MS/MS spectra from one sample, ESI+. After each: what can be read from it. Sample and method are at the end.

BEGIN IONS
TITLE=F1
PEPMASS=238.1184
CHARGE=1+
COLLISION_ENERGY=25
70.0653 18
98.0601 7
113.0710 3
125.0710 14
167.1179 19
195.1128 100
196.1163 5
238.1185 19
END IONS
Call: Ion formula probably C11H16N3O3+. It comes off at 9.8 min.
Peaks: 70.0653 C4H8N+ | 98.0601 C5H8NO+ | 125.0710 C6H9N2O+ | 167.1179 C9H15N2O+ (loss of C2HNO2) | 195.1128 C10H15N2O2+ (loss of HNCO) | 238.1185 C11H16N3O3+ precursor

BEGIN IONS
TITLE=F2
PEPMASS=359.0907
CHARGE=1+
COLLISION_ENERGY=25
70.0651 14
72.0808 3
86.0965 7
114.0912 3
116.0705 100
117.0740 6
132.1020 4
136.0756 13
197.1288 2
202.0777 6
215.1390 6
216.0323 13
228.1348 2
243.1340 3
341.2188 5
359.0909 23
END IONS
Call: Ion C14H19N2O7S+, likely [M+H]+ of C14H18N2O7S; structure open. Class: Carboxylic acids and derivatives. It comes off at 10.6 min.
Ranked candidates for C14H18N2O7S [M+H]+: NC(Cc1ccc(OS(=O)(=O)O)cc1)C(=O)N1CCCC1C(=O)O (in silico), p=0.21 | something else, p=0.79
Peaks: 70.0651 C4H8N+ | 86.0965 C5H12N+ | 116.0705 C5H10NO2+ | 132.1020 C6H14NO2+ | 136.0756 C8H10NO+ | 216.0323 C8H10NO4S+ | 359.0909 C14H19N2O7S+ precursor

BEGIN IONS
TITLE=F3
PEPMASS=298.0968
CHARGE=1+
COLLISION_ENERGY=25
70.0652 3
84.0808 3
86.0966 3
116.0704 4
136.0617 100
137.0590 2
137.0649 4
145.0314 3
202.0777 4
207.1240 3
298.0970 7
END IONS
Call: C11H15N5O3S, seen as [M+H]+; assigned to 5'-methylthioadenosine, CSCC1OC(n2cnc3c(N)ncnc32)C(O)C1O. Class: 5'-deoxyribonucleosides. It comes off at 10.4 min.
Ranked candidates for C11H15N5O3S [M+H]+: 5'-methylthioadenosine, CSCC1OC(n2cnc3c(N)ncnc32)C(O)C1O, p=0.93 | something else, p=0.07
Peaks: 116.0704 C5H10NO2+ | 136.0617 C5H6N5+ protonated adenine | 298.0970 C11H16N5O3S+ precursor

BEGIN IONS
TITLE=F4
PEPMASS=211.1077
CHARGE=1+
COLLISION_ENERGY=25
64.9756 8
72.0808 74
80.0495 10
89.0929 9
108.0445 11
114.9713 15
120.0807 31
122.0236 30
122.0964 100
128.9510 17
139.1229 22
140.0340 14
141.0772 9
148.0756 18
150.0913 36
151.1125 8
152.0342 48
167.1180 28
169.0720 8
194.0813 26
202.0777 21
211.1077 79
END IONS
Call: Ion C10H15N2O3+, likely [M+H]+ of C10H14N2O3; structure open. It comes off at 10.1 min.
Ranked candidates for C10H14N2O3 [M+H]+: NCCCCn1c(C=O)ccc1C(=O)O (in silico), p=0.12 | something else, p=0.88
Peaks: 72.0808 C4H10N+ | 80.0495 C5H6N+ | 108.0445 C6H6NO+ | 120.0807 C8H10N+ (loss of C2H5NO3) | 122.0236 C6H4NO2+ (loss of C4H11NO) | 122.0964 C8H12N+ (loss of C2H3NO3) | 139.1229 C8H15N2+ (loss of C2O3) | 140.0340 C6H6NO3+ (loss of C4H9N) | 148.0756 C9H10NO+ (loss of CH5NO2) | 150.0913 C9H12NO+ (loss of CH3NO2) | 152.0342 C7H6NO3+ (loss of C3H9N) | 167.1180 C9H15N2O+ (loss of CO2) | 194.0813 C10H12NO3+ (loss of NH3) | 211.1077 C10H15N2O3+ precursor

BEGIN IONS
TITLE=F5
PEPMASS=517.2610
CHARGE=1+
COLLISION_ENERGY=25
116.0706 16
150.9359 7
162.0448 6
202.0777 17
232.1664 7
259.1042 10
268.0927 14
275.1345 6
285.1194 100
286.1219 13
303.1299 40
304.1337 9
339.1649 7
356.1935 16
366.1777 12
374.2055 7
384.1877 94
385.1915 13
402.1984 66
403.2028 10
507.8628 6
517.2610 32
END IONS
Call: Ion C21H37N6O9+, likely [M+H]+ of C21H36N6O9; structure open. Class: Carboxylic acids and derivatives. It comes off at 9.7 min.
Peaks: 116.0706 C5H10NO2+ | 259.1042 C9H15N4O5+ | 268.0927 C11H14N3O5+ | 275.1345 C10H19N4O5+ | 285.1194 C11H17N4O5+ | 303.1299 C11H19N4O6+ | 356.1935 C15H26N5O5+ | 366.1777 C16H24N5O5+ | 384.1877 C16H26N5O6+ | 402.1984 C16H28N5O7+ | 517.2610 C21H37N6O9+ precursor

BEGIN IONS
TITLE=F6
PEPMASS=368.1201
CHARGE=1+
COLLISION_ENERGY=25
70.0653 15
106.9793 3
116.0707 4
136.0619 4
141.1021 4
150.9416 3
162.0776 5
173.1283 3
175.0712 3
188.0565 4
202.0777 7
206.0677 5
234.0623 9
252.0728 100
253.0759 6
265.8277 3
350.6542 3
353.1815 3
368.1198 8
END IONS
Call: Ion C14H18N5O7+, likely [M+H]+ of C14H17N5O7; structure open. Class: Purine nucleosides. It comes off at 10.6 min.
Ranked candidates for C14H17N5O7 [M+H]+: O=C(O)CC(Nc1ncnc2c1ncn2C1CC(O)C(CO)O1)C(=O)O (in silico), p=0.21 | something else, p=0.79
Peaks: 70.0653 C4H8N+ | 136.0619 C5H6N5+ | 162.0776 C7H8N5+ | 188.0565 C8H6N5O+ | 206.0677 C8H8N5O2+ | 234.0623 C9H8N5O3+ | 252.0728 C9H10N5O4+ | 368.1198 C14H18N5O7+ precursor

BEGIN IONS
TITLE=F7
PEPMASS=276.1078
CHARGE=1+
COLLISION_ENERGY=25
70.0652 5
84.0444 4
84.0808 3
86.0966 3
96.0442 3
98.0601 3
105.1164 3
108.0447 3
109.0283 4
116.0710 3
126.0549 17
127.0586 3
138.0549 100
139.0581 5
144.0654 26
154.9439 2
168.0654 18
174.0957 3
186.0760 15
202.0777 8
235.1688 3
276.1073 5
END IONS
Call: The ion is C11H18NO7+. Class: Organooxygen compounds. It comes off at 9.2 min.
Peaks: 70.0652 C4H8N+ | 84.0444 C4H6NO+ | 109.0283 C6H5O2+ | 126.0549 C6H8NO2+ | 138.0549 C7H8NO2+ | 144.0654 C6H10NO3+ | 168.0654 C8H10NO3+ | 186.0760 C8H12NO4+ (loss of C3H6O3) | 276.1073 C11H18NO7+ precursor

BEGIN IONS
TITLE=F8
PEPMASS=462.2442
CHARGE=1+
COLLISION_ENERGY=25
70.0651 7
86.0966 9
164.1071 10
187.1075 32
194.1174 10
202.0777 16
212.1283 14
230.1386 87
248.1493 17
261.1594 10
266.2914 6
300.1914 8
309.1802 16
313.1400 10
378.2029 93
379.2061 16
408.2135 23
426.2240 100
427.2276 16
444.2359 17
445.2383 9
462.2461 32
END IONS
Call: Ion C20H36N3O9+, likely [M+H]+ of C20H35N3O9; structure open. Class: Carboxylic acids and derivatives. It comes off at 9.6 min.
Ranked candidates for C20H35N3O9 [M+H]+: CCC(C)C(NCC(=O)C(O)C(O)C(O)CO)C(=O)N1CCCC1C(=O)NC(C)C(=O)O (in silico), p=0.09 | CC(C)CC(NCC(=O)C(O)C(O)C(O)CO)C(=O)N1CCCC1C(=O)NC(C)C(=O)O (in silico), p=0.09 | something else, p=0.82
Peaks: 70.0651 C4H8N+ | 86.0966 C5H12N+ | 164.1071 C10H14NO+ | 187.1075 C8H15N2O3+ | 194.1174 C11H16NO2+ | 212.1283 C11H18NO3+ | 230.1386 C11H20NO4+ | 248.1493 C11H22NO5+ | 300.1914 C14H26N3O4+ | 309.1802 C16H25N2O4+ | 313.1400 C14H21N2O6+ | 378.2029 C19H28N3O5+ (loss of CH8O4) | 408.2135 C20H30N3O6+ (loss of 3 H2O) | 426.2240 C20H32N3O7+ (loss of 2 H2O) | 462.2461 C20H36N3O9+ precursor

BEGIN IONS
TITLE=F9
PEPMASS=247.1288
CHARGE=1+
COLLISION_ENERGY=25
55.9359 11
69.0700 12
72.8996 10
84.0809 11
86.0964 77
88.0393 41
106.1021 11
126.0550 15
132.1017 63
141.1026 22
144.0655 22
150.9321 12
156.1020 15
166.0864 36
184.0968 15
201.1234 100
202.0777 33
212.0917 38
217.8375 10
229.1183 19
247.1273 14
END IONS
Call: Ion C10H19N2O5+, likely [M+H]+ of C10H18N2O5; structure open. Class: Carboxylic acids and derivatives. It comes off at 9.5 min.
Ranked candidates for C10H18N2O5 [M+H]+: Asp-Ile, CCC(C)C(NC(=O)C(N)CC(=O)O)C(=O)O, p=0.09 | aspartylleucine, CC(C)CC(NC(=O)C(N)CC(=O)O)C(=O)O, p=0.04 | something else, p=0.87
Peaks: 69.0700 C5H9+ | 84.0809 C5H10N+ | 86.0964 C5H12N+ | 88.0393 C3H6NO2+ | 126.0550 C6H8NO2+ | 132.1017 C6H14NO2+ | 141.1026 C7H13N2O+ | 144.0655 C6H10NO3+ | 156.1020 C8H14NO2+ (loss of C2H5NO3) | 166.0864 C9H12NO2+ (loss of CH7NO3) | 184.0968 C9H14NO3+ (loss of CH5NO2) | 201.1234 C9H17N2O3+ (loss of CH2O2) | 212.0917 C10H14NO4+ (loss of H2O + NH3) | 229.1183 C10H17N2O4+ (loss of H2O) | 247.1273 C10H19N2O5+ precursor

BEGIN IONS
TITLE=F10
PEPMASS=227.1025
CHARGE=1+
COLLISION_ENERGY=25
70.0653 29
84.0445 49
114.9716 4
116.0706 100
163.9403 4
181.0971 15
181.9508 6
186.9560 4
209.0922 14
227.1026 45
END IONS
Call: Level 2: PyroGlu-Pro | C10H14N2O4 | [M+H]+ | O=C1CCC(C(=O)N2CCCC2C(=O)O)N1. Compound class: Carboxylic acids and derivatives. It comes off at 10.0 min.
Peaks: 70.0653 C4H8N+ pyrrolinium (proline/pyrrolidine immonium) | 84.0445 C4H6NO+ | 116.0706 C5H10NO2+ | 181.0971 C9H13N2O2+ (loss of CH2O2) | 209.0922 C10H13N2O3+ (loss of H2O) | 227.1026 C10H15N2O4+ precursor

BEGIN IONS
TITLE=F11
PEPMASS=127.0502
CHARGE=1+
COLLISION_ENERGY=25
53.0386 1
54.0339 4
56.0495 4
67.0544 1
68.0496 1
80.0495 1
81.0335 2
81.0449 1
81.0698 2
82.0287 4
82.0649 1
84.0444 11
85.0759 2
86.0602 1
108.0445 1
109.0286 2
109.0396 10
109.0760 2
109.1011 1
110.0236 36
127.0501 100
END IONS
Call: Neutral formula C5H6N2O2 ([M+H]+); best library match Thymine, SMILES Cc1cnc(O)nc1O. Regioisomers cannot be ruled out by MS2. Class: Diazines. It comes off at 9.5 min.
Peaks: 54.0339 C3H4N+ (loss of C2H3NO2) | 56.0495 C3H6N+ (loss of C2HNO2) | 81.0449 C4H5N2+ (loss of CH2O2) | 82.0287 C4H4NO+ (loss of CH3NO) | 84.0444 C4H6NO+ (loss of HNCO) | 109.0396 C5H5N2O+ (loss of H2O) | 110.0236 C5H4NO2+ (loss of NH3) | 127.0501 C5H7N2O2+ precursor

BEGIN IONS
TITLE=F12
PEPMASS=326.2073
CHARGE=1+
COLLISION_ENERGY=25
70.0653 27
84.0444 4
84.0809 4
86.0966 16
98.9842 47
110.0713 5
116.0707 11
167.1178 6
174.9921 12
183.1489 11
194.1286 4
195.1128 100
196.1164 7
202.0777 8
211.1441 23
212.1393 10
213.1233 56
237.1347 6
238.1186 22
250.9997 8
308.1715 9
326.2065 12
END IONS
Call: Ion C16H28N3O4+, likely [M+H]+ of C16H27N3O4; structure open. It comes off at 9.6 min.
Ranked candidates for C16H27N3O4 [M+H]+: Ile-Pro-Pro, CCC(C)C(N)C(=O)N1CCCC1C(=O)N1CCCC1C(=O)O, p=0.25 | Leu-Pro-Pro, CC(C)CC(N)C(=O)N1CCCC1C(=O)N1CCCC1C(=O)O, p=0.15 | Pro-Ile-Pro, CCC(C)C(NC(=O)C1CCCN1)C(=O)N1CCCC1C(=O)O, p=0.05 | something else, p=0.55
Peaks: 70.0653 C4H8N+ | 86.0966 C5H12N+ | 110.0713 C5H8N3+ | 116.0707 C5H10NO2+ | 167.1178 C9H15N2O+ | 183.1489 C10H19N2O+ | 195.1128 C10H15N2O2+ | 211.1441 C11H19N2O2+ | 212.1393 C10H18N3O2+ | 213.1233 C10H17N2O3+ | 238.1186 C11H16N3O3+ (loss of C5H12O) | 326.2065 C16H28N3O4+ precursor

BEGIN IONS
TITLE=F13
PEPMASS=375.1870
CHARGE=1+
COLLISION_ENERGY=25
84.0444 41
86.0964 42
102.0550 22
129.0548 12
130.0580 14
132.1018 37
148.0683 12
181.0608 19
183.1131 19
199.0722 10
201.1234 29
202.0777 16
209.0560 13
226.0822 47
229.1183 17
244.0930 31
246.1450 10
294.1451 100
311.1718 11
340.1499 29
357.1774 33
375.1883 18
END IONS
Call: Ion C15H27N4O7+, likely [M+H]+ of C15H26N4O7; structure open. It comes off at 9.7 min.
Peaks: 84.0444 C4H6NO+ | 86.0964 C5H12N+ | 102.0550 C4H8NO2+ | 129.0548 C6H9O3+ | 132.1018 C6H14NO2+ | 181.0608 C8H9N2O3+ | 183.1131 C9H15N2O2+ | 199.0722 C8H11N2O4+ | 201.1234 C9H17N2O3+ | 226.0822 C9H12N3O4+ | 229.1183 C10H17N2O4+ | 244.0930 C9H14N3O5+ | 246.1450 C10H20N3O4+ | 294.1451 C14H20N3O4+ (loss of CH7NO3) | 311.1718 C14H23N4O4+ (loss of CH2O2 + H2O) | 340.1499 C15H22N3O6+ (loss of H2O + NH3) | 357.1774 C15H25N4O6+ (loss of H2O) | 375.1883 C15H27N4O7+ precursor

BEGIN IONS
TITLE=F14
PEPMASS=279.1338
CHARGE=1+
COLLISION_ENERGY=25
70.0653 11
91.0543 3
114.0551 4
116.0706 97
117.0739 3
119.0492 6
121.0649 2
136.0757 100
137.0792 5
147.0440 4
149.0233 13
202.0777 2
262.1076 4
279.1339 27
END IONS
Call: Putatively tyrosyl-proline (C14H18N2O4, [M+H]+): NC(Cc1ccc(O)cc1)C(=O)N1CCCC1C(=O)O Isomers are not excluded. Class: Organic acids and derivatives > Carboxylic acids and derivatives. It comes off at 9.3 min.
Peaks: 70.0653 C4H8N+ pyrrolinium (proline/pyrrolidine immonium) | 91.0543 C7H7+ benzyl/tropylium | 114.0551 C5H8NO2+ | 116.0706 C5H10NO2+ | 119.0492 C8H7O+ | 136.0757 C8H10NO+ tyrosine immonium | 147.0440 C9H7O2+ | 149.0233 C8H5O3+ | 262.1076 C14H16NO4+ (loss of NH3) | 279.1339 C14H19N2O4+ precursor

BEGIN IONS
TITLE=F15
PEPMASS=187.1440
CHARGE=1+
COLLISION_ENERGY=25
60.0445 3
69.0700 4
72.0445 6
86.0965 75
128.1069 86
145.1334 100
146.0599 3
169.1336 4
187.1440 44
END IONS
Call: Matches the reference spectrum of N-(5-acetamidopentyl)acetamide. Formula C9H18N2O2, ion [M+H]+, structure CC(=O)NCCCCCNC(C)=O. Stereochemistry is not determined. (Carboxylic acids and derivatives). It comes off at 10.5 min.
Peaks: 60.0445 C2H6NO+ | 69.0700 C5H9+ | 72.0445 C3H6NO+ | 86.0965 C5H12N+ | 128.1069 C7H14NO+ (loss of C2H5NO) | 145.1334 C7H17N2O+ (loss of C2H2O) | 169.1336 C9H17N2O+ (loss of H2O) | 187.1440 C9H19N2O2+ precursor

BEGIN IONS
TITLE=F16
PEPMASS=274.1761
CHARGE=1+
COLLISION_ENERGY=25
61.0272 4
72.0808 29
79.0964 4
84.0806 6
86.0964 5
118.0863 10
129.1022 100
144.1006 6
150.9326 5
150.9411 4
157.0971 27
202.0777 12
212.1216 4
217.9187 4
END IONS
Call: Ion C12H24N3O4+, likely [M+H]+ of C12H23N3O4; structure open. It comes off at 9.4 min.
Ranked candidates for C12H23N3O4 [M+H]+: Gly-Val-Val, CC(C)C(NC(=O)C(NC(=O)CN)C(C)C)C(=O)O, p=0.45 | Val-Gly-Val, CC(C)C(N)C(=O)NCC(=O)NC(C(=O)O)C(C)C, p=0.05 | something else, p=0.50
Peaks: 72.0808 C4H10N+ | 84.0806 C5H10N+ | 86.0964 C5H12N+ | 118.0863 C5H12NO2+ | 129.1022 C6H13N2O+ | 157.0971 C7H13N2O2+

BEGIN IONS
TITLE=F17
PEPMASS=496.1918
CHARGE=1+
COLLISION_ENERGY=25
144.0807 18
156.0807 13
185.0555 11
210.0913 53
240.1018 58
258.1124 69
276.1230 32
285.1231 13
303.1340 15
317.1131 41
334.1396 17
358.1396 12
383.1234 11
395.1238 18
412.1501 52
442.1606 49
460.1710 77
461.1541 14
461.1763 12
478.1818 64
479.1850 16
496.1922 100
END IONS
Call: Ion C22H30N3O10+, likely [M+H]+ of C22H29N3O10; structure open. Class: Carboxylic acids and derivatives. It comes off at 9.8 min.
Peaks: 144.0807 C10H10N+ | 156.0807 C11H10N+ | 185.0555 C7H9N2O4+ | 210.0913 C14H12NO+ | 240.1018 C15H14NO2+ | 258.1124 C15H16NO3+ | 276.1230 C15H18NO4+ | 285.1231 C16H17N2O3+ | 303.1340 C16H19N2O4+ | 317.1131 C16H17N2O5+ | 334.1396 C16H20N3O5+ | 358.1396 C18H20N3O5+ | 383.1234 C20H19N2O6+ | 395.1238 C21H19N2O6+ | 412.1501 C21H22N3O6+ (loss of CH8O4) | 442.1606 C22H24N3O7+ (loss of 3 H2O) | 460.1710 C22H26N3O8+ (loss of 2 H2O) | 461.1541 C22H25N2O9+ (loss of H2O + NH3) | 478.1818 C22H28N3O9+ (loss of H2O) | 496.1922 C22H30N3O10+ precursor

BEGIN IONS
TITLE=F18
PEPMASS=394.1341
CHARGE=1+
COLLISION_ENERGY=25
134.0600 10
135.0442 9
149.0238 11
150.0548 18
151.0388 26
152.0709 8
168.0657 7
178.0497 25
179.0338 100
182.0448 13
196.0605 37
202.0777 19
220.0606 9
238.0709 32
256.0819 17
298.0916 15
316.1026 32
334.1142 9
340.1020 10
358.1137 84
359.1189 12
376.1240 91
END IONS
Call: Ion C15H24NO11+, likely [M+H]+ of C15H23NO11; structure open. It comes off at 9.3 min.
Ranked candidates for C15H23NO11 [M+H]+: CC(=O)NC1C(O)CC(O)(C(=O)O)OC1C(OC(C)=O)C(O)COC(C)=O, p=0.19 | CC(=O)NC1C(O)CC(O)(C(=O)O)OC1C(O)C(COC(C)=O)OC(C)=O, p=0.07 | CC(=O)NC(C(O)CC(=O)C(=O)O)C(O)C(OC(C)=O)C(O)COC(C)=O, p=0.04 | something else, p=0.70
Peaks: 134.0600 C8H8NO+ | 135.0442 C8H7O2+ | 149.0238 C8H5O3+ | 150.0548 C8H8NO2+ | 151.0388 C8H7O3+ | 152.0709 C8H10NO2+ | 168.0657 C8H10NO3+ | 178.0497 C9H8NO3+ | 179.0338 C9H7O4+ | 182.0448 C8H8NO4+ | 196.0605 C9H10NO4+ | 256.0819 C11H14NO6+ | 298.0916 C13H16NO7+ (loss of C2H8O4) | 316.1026 C13H18NO8+ (loss of C2H6O3) | 334.1142 C13H20NO9+ (loss of C2H4O2) | 340.1020 C15H18NO8+ (loss of 3 H2O) | 358.1137 C15H20NO9+ (loss of 2 H2O) | 376.1240 C15H22NO10+ (loss of H2O)

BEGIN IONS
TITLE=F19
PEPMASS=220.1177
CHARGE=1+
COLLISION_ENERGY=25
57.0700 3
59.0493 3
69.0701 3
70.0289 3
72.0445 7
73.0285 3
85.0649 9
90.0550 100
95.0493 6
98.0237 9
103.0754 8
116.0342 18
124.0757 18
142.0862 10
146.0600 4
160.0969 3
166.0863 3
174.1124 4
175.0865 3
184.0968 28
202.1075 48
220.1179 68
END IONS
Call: Putatively pantothenic acid (C9H17NO5, [M+H]+): CC(C)(CO)C(O)C(=O)NCCC(=O)O. Class: Organic oxygen compounds / Organooxygen compounds. It comes off at 10.1 min.
Peaks: 57.0700 C4H9+ | 59.0493 C3H7O+ | 69.0701 C5H9+ | 70.0289 C3H4NO+ | 72.0445 C3H6NO+ | 73.0285 C3H5O2+ | 85.0649 C5H9O+ | 90.0550 C3H8NO2+ | 95.0493 C6H7O+ | 98.0237 C4H4NO2+ | 103.0754 C5H11O2+ | 116.0342 C4H6NO3+ | 124.0757 C7H10NO+ (loss of C2H8O4) | 142.0862 C7H12NO2+ (loss of C2H6O3) | 160.0969 C7H14NO3+ (loss of C2H4O2) | 166.0863 C9H12NO2+ (loss of 3 H2O) | 174.1124 C8H16NO3+ (loss of CH2O2) | 184.0968 C9H14NO3+ (loss of 2 H2O) | 202.1075 C9H16NO4+ (loss of H2O) | 220.1179 C9H18NO5+ precursor

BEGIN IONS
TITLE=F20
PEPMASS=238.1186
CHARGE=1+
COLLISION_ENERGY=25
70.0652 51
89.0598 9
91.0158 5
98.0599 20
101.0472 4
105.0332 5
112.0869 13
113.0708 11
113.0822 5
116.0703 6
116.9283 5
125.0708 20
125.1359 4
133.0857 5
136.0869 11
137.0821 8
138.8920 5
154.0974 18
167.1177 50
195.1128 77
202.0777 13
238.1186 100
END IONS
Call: The ion is C11H16N3O3+. It comes off at 9.1 min.
Peaks: 70.0652 C4H8N+ | 98.0599 C5H8NO+ | 105.0332 C7H5O+ | 112.0869 C5H10N3+ | 113.0708 C5H9N2O+ | 116.0703 C5H10NO2+ | 125.0708 C6H9N2O+ | 136.0869 C7H10N3+ | 154.0974 C7H12N3O+ (loss of C4H4O2) | 167.1177 C9H15N2O+ (loss of C2HNO2) | 195.1128 C10H15N2O2+ (loss of HNCO) | 238.1186 C11H16N3O3+ precursor

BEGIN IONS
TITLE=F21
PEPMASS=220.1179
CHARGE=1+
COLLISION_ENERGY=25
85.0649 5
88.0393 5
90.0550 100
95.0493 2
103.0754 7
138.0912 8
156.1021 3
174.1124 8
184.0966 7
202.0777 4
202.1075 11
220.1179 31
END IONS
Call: Tentative: pantothenic acid (C9H17NO5, [M+H]+), CC(C)(CO)C(O)C(=O)NCCC(=O)O, or a close isomer. Class: Organooxygen compounds. It comes off at 10.5 min.
Peaks: 85.0649 C5H9O+ | 90.0550 C3H8NO2+ | 95.0493 C6H7O+ | 103.0754 C5H11O2+ | 156.1021 C8H14NO2+ (loss of CH2O2 + H2O) | 174.1124 C8H16NO3+ (loss of CH2O2) | 184.0966 C9H14NO3+ (loss of 2 H2O) | 202.1075 C9H16NO4+ (loss of H2O) | 220.1179 C9H18NO5+ precursor

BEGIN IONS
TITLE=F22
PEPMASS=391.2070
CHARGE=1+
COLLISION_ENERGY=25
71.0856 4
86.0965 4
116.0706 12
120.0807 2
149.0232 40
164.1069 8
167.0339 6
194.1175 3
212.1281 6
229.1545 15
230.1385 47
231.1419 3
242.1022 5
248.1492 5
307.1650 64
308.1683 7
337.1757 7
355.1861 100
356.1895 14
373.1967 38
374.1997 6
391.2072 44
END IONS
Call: Ion C17H31N2O8+, likely [M+H]+ of C17H30N2O8; structure open. Class: Carboxylic acids and derivatives. It comes off at 10.1 min.
Ranked candidates for C17H30N2O8 [M+H]+: CC(C)CC(NCC(=O)C(O)C(O)C(O)CO)C(=O)N1CCCC1C(=O)O (in silico), p=0.15 | something else, p=0.85
Peaks: 71.0856 C5H11+ | 116.0706 C5H10NO2+ | 149.0232 C8H5O3+ | 164.1069 C10H14NO+ | 167.0339 C8H7O4+ | 212.1281 C11H18NO3+ | 229.1545 C11H21N2O3+ | 230.1385 C11H20NO4+ | 242.1022 C11H16NO5+ | 248.1492 C11H22NO5+ | 307.1650 C16H23N2O4+ (loss of CH8O4) | 337.1757 C17H25N2O5+ (loss of 3 H2O) | 355.1861 C17H27N2O6+ (loss of 2 H2O) | 373.1967 C17H29N2O7+ (loss of H2O) | 391.2072 C17H31N2O8+ precursor

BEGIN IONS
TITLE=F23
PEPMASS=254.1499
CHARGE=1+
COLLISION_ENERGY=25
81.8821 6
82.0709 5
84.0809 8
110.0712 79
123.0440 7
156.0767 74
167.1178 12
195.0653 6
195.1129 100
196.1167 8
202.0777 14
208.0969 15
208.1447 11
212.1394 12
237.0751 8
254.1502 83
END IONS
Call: Ion C12H20N3O3+, likely [M+H]+ of C12H19N3O3; structure open. Class: Carboxylic acids and derivatives. It comes off at 10.5 min.
Peaks: 84.0809 C5H10N+ | 110.0712 C5H8N3+ | 123.0440 C7H7O2+ | 156.0767 C6H10N3O2+ (loss of C6H10O) | 167.1178 C9H15N2O+ (loss of C3H5NO2) | 195.1129 C10H15N2O2+ (loss of C2H5NO) | 208.0969 C11H14NO3+ (loss of CH6N2) | 208.1447 C11H18N3O+ (loss of CH2O2) | 212.1394 C10H18N3O2+ (loss of C2H2O) | 254.1502 C12H20N3O3+ precursor

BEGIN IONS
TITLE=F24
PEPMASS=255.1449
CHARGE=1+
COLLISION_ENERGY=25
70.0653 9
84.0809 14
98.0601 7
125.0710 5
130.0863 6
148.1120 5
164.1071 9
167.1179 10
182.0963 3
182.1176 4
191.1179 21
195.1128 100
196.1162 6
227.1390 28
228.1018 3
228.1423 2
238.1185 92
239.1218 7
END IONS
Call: Ion C11H19N4O3+, likely [M+H]+ of C11H18N4O3; structure open. It comes off at 9.8 min.
Ranked candidates for C11H18N4O3 [M+H]+: NC(=O)NCCCC1NC(=O)C2CCCN2C1=O (in silico), p=0.22 | something else, p=0.78
Peaks: 70.0653 C4H8N+ | 84.0809 C5H10N+ | 98.0601 C5H8NO+ | 125.0710 C6H9N2O+ | 130.0863 C6H12NO2+ | 148.1120 C10H14N+ | 164.1071 C10H14NO+ (loss of CH5N3O2) | 167.1179 C9H15N2O+ (loss of C2H4N2O2) | 182.1176 C10H16NO2+ (loss of CH3N3O) | 195.1128 C10H15N2O2+ (loss of CH4N2O) | 238.1185 C11H16N3O3+ (loss of NH3)

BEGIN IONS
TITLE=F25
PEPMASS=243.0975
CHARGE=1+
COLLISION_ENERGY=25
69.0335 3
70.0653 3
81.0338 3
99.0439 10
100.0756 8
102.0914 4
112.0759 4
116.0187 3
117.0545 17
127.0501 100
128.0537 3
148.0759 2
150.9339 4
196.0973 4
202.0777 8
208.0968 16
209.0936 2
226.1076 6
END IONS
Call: Level 3: C10H14N2O5 | [M+H]+ | Thymidine or isomer | OC1CC(n2cc(C)c(=O)[nH]c2=O)OC1CO. Class: Nucleosides, nucleotides, and analogues > Pyrimidine nucleosides. It comes off at 9.5 min.
Peaks: 69.0335 C4H5O+ | 81.0338 C5H5O+ | 99.0439 C5H7O2+ | 117.0545 C5H9O3+ | 127.0501 C5H7N2O2+

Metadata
Source: Homo sapiens
Instrument: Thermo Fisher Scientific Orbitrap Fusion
Sample metadata: clinical group: maternal vitamin D deficient (25-D <20 ng/mL); material: infant stool; extract: methanol; vitamin d status: Low; sample source: Infant Stool MS Ionization; chromatography: Reversed phase; Phenomenex Luna C18 (100 mm x 1 mm, 3-micron, 100 angstrom Pore)
Dataset: Maternal Vitamin D Status Influences Neuroactive Metabolites in Breast Milk and Shapes the Infant Gut Metabolome
Repository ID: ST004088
